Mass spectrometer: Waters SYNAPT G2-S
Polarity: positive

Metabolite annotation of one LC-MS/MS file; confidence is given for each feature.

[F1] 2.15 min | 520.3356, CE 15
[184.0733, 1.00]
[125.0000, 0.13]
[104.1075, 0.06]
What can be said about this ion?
Fragments are those of a lysophosphatidylcholine. Mass fits LPC 18:2, C26H50NO7P, as [M+H]+.
Assigned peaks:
104.1075: C5H14NO+
125.0000: C2H6O4P+
184.0733: C5H15NO4P+

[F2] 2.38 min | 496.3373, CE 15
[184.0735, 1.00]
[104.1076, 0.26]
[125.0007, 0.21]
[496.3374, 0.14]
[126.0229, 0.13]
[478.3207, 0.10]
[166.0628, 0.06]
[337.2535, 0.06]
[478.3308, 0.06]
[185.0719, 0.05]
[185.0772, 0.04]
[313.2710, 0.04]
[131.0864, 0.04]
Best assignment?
LPC 16:0, C24H50NO7P, [M+H]+; lysophosphatidylcholine by its class-specific fragments.
Assigned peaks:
104.1076: C5H14NO+
125.0007: C2H6O4P+
131.0864: C10H11+
166.0628: C5H13NO3P+
184.0735: C5H15NO4P+
478.3308: C24H49NO6P+ (H2O lost)
496.3374: C24H51NO7P+ (precursor)

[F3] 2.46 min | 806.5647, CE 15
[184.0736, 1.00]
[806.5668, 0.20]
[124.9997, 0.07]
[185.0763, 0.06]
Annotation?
C46H81NO8P+; most likely C46H80NO8P as [M+H]+. No structure assigned. Estimated probability 0.94.
Assigned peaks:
124.9997: C2H6O4P+
184.0736: C5H15NO4P+
806.5668: C46H81NO8P+ (precursor)

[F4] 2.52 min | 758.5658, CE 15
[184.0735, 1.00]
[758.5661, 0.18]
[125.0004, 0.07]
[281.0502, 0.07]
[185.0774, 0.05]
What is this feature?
[M+H]+ of PC 34:2, C42H80NO8P (rule-based lipid annotation). Sum composition; the individual chains are not resolved.
Assigned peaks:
125.0004: C2H6O4P+
184.0735: C5H15NO4P+
758.5661: C42H81NO8P+ (precursor)

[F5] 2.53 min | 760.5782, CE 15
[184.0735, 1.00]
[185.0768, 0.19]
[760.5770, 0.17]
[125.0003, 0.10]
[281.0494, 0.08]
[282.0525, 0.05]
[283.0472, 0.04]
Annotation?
PC 34:1, C42H82NO8P, [M+H]+; phosphatidylcholine by its class-specific fragments.
Assigned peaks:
125.0003: C2H6O4P+
184.0735: C5H15NO4P+
760.5770: C42H83NO8P+ (precursor)

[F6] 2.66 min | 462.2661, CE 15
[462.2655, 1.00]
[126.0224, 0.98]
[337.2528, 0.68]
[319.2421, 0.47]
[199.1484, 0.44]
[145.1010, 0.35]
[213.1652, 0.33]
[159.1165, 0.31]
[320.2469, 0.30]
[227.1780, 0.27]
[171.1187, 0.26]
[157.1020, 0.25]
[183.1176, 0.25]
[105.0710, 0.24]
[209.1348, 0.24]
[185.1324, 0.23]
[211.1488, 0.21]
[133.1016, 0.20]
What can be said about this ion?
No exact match. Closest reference: Taurodeoxycholic acid, CC(CCC(=O)NCCS(=O)(=O)O)C1CCC2C3CCC4CC(O)CCC4(C)C3CC(O)C12C ([M+H-2H2O]+ 464.2829), shifted by -2.0157 (-H2). That gives C26H40NO4S+. The scaffold is a hypothesis.
Assigned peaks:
105.0710: C8H9+
126.0224: C2H8NO3S+
133.1016: C10H13+
145.1010: C11H13+
157.1020: C12H13+
159.1165: C12H15+
183.1176: C14H15+
185.1324: C14H17+
199.1484: C15H19+
209.1348: C13H21S+
211.1488: C16H19+
213.1652: C16H21+
319.2421: C24H31+
337.2528: C24H33O+
462.2655: C26H40NO4S+ (precursor)

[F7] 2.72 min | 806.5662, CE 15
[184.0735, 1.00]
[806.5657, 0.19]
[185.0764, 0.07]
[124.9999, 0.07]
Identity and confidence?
C46H81NO8P+; most likely C46H80NO8P as [M+H]+. No structure assigned. Estimated probability 0.94.
Assigned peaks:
124.9999: C2H6O4P+
184.0735: C5H15NO4P+
806.5657: C46H81NO8P+ (precursor)

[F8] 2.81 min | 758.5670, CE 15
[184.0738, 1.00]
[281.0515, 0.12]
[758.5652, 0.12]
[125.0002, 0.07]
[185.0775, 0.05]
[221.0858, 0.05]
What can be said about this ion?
Level 3: PC 34:2 | C42H80NO8P | [M+H]+. Sum composition; the individual chains are not resolved.
Assigned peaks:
125.0002: C2H6O4P+
184.0738: C5H15NO4P+
758.5652: C42H81NO8P+ (precursor)

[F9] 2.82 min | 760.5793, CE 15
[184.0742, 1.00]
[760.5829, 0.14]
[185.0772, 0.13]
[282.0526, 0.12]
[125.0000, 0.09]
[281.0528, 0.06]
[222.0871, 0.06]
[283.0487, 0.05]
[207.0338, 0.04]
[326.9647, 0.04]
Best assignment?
Lipid PC 34:1 (C42H82NO8P, [M+H]+); chains and positions are not fixed. Estimated probability 0.96.
Assigned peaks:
125.0000: C2H6O4P+
184.0742: C5H15NO4P+
760.5829: C42H83NO8P+ (precursor)

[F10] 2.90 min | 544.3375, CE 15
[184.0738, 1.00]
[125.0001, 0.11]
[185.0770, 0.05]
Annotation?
C28H51NO7P+; most likely C28H50NO7P as [M+H]+. No structure assigned. Estimated probability 0.97.
Assigned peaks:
125.0001: C2H6O4P+
184.0738: C5H15NO4P+

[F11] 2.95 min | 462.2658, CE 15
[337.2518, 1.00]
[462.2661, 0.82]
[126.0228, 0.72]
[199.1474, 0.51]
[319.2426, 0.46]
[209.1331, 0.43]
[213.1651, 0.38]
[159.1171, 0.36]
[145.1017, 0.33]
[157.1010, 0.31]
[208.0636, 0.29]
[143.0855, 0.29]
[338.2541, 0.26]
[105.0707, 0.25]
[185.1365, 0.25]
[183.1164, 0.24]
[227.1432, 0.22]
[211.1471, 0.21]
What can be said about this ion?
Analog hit: Taurodeoxycholic acid | CC(CCC(=O)NCCS(=O)(=O)O)C1CCC2C3CCC4CC(O)CCC4(C)C3CC(O)C12C | [M+H-2H2O]+ | delta -2.0157 | -H2. That gives C26H40NO4S+. Treat the relationship as a lead only.
Assigned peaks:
105.0707: C8H9+
126.0228: C2H8NO3S+
143.0855: C11H11+
145.1017: C11H13+
157.1010: C12H13+
159.1171: C12H15+
183.1164: C14H15+
185.1365: C11H21S+
199.1474: C15H19+
208.0636: C7H14NO4S+
209.1331: C16H17+
211.1471: C16H19+
213.1651: C16H21+
227.1432: C16H19O+
319.2426: C24H31+
337.2518: C24H33O+
462.2661: C26H40NO4S+ (precursor)

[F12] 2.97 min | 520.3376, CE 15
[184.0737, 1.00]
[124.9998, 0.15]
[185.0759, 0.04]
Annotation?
lysophosphatidylcholine; LPC 18:2; C26H50NO7P; [M+H]+. Double-bond position and branching are not determined.
Assigned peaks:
124.9998: C2H6O4P+
184.0737: C5H15NO4P+

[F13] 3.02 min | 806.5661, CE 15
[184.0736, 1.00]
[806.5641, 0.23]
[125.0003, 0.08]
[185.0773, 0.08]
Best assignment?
PC 38:6, C46H80NO8P, [M+H]+; phosphatidylcholine by its class-specific fragments. Sum composition; the individual chains are not resolved.
Assigned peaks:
125.0003: C2H6O4P+
184.0736: C5H15NO4P+
806.5641: C46H81NO8P+ (precursor)

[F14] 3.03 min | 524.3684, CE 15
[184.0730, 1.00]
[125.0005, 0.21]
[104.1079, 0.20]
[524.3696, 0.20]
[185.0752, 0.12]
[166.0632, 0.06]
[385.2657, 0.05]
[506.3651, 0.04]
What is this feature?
Fragments are those of a lysophosphatidylcholine. Mass fits LPC 18:0, C26H54NO7P, as [M+H]+. Branching and the place of the chain on the backbone are not determined.
Assigned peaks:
104.1079: C5H14NO+
125.0005: C2H6O4P+
166.0632: C5H13NO3P+
184.0730: C5H15NO4P+
524.3696: C26H55NO7P+ (precursor)

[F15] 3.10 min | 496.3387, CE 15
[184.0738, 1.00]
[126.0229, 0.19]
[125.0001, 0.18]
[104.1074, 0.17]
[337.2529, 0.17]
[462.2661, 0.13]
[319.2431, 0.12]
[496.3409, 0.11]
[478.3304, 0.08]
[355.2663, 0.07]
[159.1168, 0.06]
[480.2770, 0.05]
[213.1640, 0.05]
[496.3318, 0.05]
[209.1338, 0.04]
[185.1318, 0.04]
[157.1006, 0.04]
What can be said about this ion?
[M+H]+ of LPC 16:0, C24H50NO7P (rule-based lipid annotation).
Assigned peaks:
104.1074: C5H14NO+
125.0001: C2H6O4P+
157.1006: C12H13+
159.1168: C12H15+
184.0738: C5H15NO4P+
185.1318: C14H17+
209.1338: C16H17+
213.1640: C16H21+
337.2529: C17H38O4P+
478.3304: C24H49NO6P+ (H2O lost)
496.3409: C24H51NO7P+ (precursor)

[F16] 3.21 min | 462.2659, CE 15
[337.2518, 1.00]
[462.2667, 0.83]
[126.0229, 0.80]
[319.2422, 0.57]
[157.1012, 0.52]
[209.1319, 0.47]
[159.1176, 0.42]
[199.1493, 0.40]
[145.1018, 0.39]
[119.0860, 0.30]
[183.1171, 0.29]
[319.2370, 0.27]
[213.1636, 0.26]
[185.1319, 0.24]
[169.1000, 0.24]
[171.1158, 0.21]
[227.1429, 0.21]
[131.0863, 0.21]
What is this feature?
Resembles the [M+H-2H2O]+ spectrum of Taurodeoxycholic acid (CC(CCC(=O)NCCS(=O)(=O)O)C1CCC2C3CCC4CC(O)CCC4(C)C3CC(O)C12C, m/z 464.2829); the precursor differs by -H2. Ion formula C26H40NO4S+. The link is tentative.
Assigned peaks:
119.0860: C9H11+
126.0229: C2H8NO3S+
131.0863: C10H11+
145.1018: C11H13+
157.1012: C12H13+
159.1176: C12H15+
171.1158: C13H15+
183.1171: C14H15+
185.1319: C14H17+
199.1493: C15H19+
209.1319: C16H17+
213.1636: C16H21+
227.1429: C16H19O+
319.2422: C24H31+
337.2518: C24H33O+
462.2667: C26H40NO4S+ (precursor)

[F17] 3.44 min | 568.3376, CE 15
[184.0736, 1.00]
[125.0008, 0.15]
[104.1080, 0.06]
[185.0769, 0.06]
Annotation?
[M+H]+ of LPC 22:6, C30H50NO7P (rule-based lipid annotation). Double-bond position and branching are not determined.
Assigned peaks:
104.1080: C5H14NO+
125.0008: C2H6O4P+
184.0736: C5H15NO4P+

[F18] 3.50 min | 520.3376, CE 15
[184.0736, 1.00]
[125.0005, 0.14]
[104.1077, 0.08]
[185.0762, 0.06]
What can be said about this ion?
Fragments are those of a lysophosphatidylcholine. Mass fits LPC 18:2, C26H50NO7P, as [M+H]+. The chain is known only by its carbons and double bonds.
Assigned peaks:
104.1077: C5H14NO+
125.0005: C2H6O4P+
184.0736: C5H15NO4P+

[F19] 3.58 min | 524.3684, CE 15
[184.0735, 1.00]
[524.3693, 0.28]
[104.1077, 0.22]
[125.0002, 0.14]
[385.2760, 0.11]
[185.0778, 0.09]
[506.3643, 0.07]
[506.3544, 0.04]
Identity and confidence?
Fragments are those of a lysophosphatidylcholine. Mass fits LPC 18:0, C26H54NO7P, as [M+H]+.
Assigned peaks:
104.1077: C5H14NO+
125.0002: C2H6O4P+
184.0735: C5H15NO4P+
506.3643: C26H53NO6P+ (H2O lost)
524.3693: C26H55NO7P+ (precursor)

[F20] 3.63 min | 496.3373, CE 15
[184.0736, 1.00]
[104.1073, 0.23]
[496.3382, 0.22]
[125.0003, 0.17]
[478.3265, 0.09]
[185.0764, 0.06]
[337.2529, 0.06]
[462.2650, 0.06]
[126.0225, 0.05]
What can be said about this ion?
[M+H]+ of LPC 16:0, C24H50NO7P (rule-based lipid annotation). Branching and the place of the chain on the backbone are not determined.
Assigned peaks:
104.1073: C5H14NO+
125.0003: C2H6O4P+
184.0736: C5H15NO4P+
337.2529: C17H38O4P+
478.3265: C24H49NO6P+ (H2O lost)
496.3382: C24H51NO7P+ (precursor)

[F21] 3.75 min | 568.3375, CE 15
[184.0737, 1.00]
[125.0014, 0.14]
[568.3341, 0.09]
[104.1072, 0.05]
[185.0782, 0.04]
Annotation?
[M+H]+ of LPC 22:6, C30H50NO7P (rule-based lipid annotation). The chain is known only by its carbons and double bonds.
Assigned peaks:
104.1072: C5H14NO+
184.0737: C5H15NO4P+
568.3341: C30H51NO7P+ (precursor)

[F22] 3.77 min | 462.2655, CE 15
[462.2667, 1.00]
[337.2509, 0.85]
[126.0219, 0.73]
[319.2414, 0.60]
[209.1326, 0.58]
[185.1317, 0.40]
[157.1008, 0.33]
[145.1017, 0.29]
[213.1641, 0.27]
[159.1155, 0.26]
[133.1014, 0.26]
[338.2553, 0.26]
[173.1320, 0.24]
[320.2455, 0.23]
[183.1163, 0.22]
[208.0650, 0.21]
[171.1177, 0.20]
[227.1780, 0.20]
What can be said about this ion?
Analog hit: Taurodeoxycholic acid | CC(CCC(=O)NCCS(=O)(=O)O)C1CCC2C3CCC4CC(O)CCC4(C)C3CC(O)C12C | [M+H-2H2O]+ | delta -2.0157 | -H2. That gives C26H40NO4S+. The scaffold is a hypothesis.
Assigned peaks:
126.0219: C2H8NO3S+
133.1014: C10H13+
145.1017: C11H13+
157.1008: C12H13+
171.1177: C13H15+
173.1320: C13H17+
183.1163: C14H15+
185.1317: C14H17+
208.0650: C7H14NO4S+
209.1326: C16H17+
213.1641: C16H21+
227.1780: C17H23+
319.2414: C24H31+
337.2509: C24H33O+
462.2667: C26H40NO4S+ (precursor)

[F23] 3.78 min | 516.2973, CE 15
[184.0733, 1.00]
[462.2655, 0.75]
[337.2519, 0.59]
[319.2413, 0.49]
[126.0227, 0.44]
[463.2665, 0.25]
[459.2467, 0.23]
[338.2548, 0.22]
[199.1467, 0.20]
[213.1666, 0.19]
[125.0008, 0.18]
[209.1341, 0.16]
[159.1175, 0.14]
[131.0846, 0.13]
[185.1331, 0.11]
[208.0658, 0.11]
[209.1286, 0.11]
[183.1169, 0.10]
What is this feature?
Ion C26H46NO7S+; neutral C26H45NO7S, RDBE 5; structure open.
Assigned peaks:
126.0227: C2H8NO3S+
131.0846: C10H11+
159.1175: C12H15+
183.1169: C14H15+
184.0733: C9H12O4+•
185.1331: C14H17+
209.1341: C16H17+
213.1666: C13H25S+
319.2413: C24H31+
337.2519: C24H33O+

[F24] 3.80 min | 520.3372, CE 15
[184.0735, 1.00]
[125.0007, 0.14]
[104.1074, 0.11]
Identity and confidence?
LPC 18:2, C26H50NO7P, [M+H]+; lysophosphatidylcholine by its class-specific fragments. Double-bond position and branching are not determined.
Assigned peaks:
104.1074: C5H14NO+
125.0007: C2H6O4P+
184.0735: C5H15NO4P+

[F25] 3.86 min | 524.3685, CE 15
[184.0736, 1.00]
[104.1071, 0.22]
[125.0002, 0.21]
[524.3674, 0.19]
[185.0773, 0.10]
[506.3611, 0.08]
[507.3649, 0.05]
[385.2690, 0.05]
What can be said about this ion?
Level 3: LPC 18:0 | C26H54NO7P | [M+H]+. The spectrum gives chain length, not branching or attachment site.
Assigned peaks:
104.1071: C5H14NO+
125.0002: C2H6O4P+
184.0736: C5H15NO4P+
385.2690: C18H42O6P+
506.3611: C26H53NO6P+ (H2O lost)
524.3674: C26H55NO7P+ (precursor)

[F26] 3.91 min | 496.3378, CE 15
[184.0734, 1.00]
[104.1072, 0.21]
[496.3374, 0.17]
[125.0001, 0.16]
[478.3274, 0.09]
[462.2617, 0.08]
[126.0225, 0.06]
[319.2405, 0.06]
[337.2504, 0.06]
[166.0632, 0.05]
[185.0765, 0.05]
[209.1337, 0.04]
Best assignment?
Fragments are those of a lysophosphatidylcholine. Mass fits LPC 16:0, C24H50NO7P, as [M+H]+. Branching and the place of the chain on the backbone are not determined.
Assigned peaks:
104.1072: C5H14NO+
125.0001: C2H6O4P+
166.0632: C5H13NO3P+
184.0734: C5H15NO4P+
209.1337: C16H17+
319.2405: C17H36O3P+
337.2504: C17H38O4P+
478.3274: C24H49NO6P+ (H2O lost)
496.3374: C24H51NO7P+ (precursor)

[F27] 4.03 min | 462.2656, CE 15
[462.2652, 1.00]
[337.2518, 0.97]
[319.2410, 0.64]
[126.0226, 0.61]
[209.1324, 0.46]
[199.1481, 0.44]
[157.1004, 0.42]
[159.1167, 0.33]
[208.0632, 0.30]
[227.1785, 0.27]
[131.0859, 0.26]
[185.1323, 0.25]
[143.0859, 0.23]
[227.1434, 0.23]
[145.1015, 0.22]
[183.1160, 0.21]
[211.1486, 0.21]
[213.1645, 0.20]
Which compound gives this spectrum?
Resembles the [M+H-2H2O]+ spectrum of Taurodeoxycholic acid (CC(CCC(=O)NCCS(=O)(=O)O)C1CCC2C3CCC4CC(O)CCC4(C)C3CC(O)C12C, m/z 464.2829); the precursor differs by -H2. Ion formula C26H40NO4S+. The formula is firmer than the structure.
Assigned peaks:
126.0226: C2H8NO3S+
131.0859: C10H11+
143.0859: C11H11+
145.1015: C11H13+
157.1004: C12H13+
159.1167: C12H15+
183.1160: C14H15+
185.1323: C14H17+
199.1481: C15H19+
208.0632: C7H14NO4S+
209.1324: C16H17+
211.1486: C16H19+
213.1645: C16H21+
227.1434: C16H19O+
227.1785: C17H23+
319.2410: C24H31+
337.2518: C24H33O+
462.2652: C26H40NO4S+ (precursor)

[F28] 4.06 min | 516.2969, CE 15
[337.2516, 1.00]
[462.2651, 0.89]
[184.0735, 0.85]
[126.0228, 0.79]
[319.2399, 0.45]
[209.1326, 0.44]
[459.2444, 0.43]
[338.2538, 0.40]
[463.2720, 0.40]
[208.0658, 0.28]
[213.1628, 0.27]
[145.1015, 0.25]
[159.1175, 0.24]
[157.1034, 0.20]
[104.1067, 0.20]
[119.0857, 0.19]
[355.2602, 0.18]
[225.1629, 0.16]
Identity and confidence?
Level 3: C26H45NO7S | [M+H]+ | Taurocholic acid or isomer | CC(CCC(=O)NCCS(=O)(=O)O)C1CCC2C3C(O)CC4CC(O)CCC4(C)C3CC(O)C12C Could also be taurohyocholic acid (CC(CCC(=O)NCCS(=O)(=O)O)C1CCC2C3C(O)C(O)C4CC(O)CCC4(C)C3CCC12C).
Assigned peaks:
119.0857: C9H11+
126.0228: C2H8NO3S+
145.1015: C11H13+
159.1175: C12H15+
209.1326: C16H17+
213.1628: C16H21+
225.1629: C17H21+
337.2516: C24H33O+
463.2720: C23H43O7S+ (C3H3N lost)

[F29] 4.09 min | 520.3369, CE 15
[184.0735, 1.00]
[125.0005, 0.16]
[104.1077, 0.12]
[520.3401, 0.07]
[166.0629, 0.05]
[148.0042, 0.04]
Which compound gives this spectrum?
lysophosphatidylcholine; LPC 18:2; C26H50NO7P; [M+H]+. The chain is known only by its carbons and double bonds.
Assigned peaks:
104.1077: C5H14NO+
125.0005: C2H6O4P+
166.0629: C5H13NO3P+
184.0735: C5H15NO4P+
520.3401: C26H51NO7P+ (precursor)
